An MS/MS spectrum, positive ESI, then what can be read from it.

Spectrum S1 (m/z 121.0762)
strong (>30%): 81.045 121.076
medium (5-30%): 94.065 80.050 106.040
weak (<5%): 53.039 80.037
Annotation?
C7H9N2+; most likely C7H8N2 as [M+H]+. No structure assigned. Retention time: 11.9 min.
Peaks: 121.076: C7H9N2+ precursor; 94.065: C6H8N+ (HCN lost); 81.045: C4H5N2+ (C3H4 lost); 80.050: C5H6N+ (C2H3N lost); 53.039: C4H5+ (C3H4N2 lost)
Structure candidates for C7H8N2 [M+H]+, most likely first: 0.39 Isopropenylpyrazine, C=C(C)c1cnccn1; 0.61 not listed

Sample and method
MS platform: Q Exactive Plus
Method: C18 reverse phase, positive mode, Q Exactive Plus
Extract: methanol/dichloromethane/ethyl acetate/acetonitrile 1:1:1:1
State: OK
Setting: city
Material: backyard soil
Data set: Universtiy of Oklahoma USA soils 2019
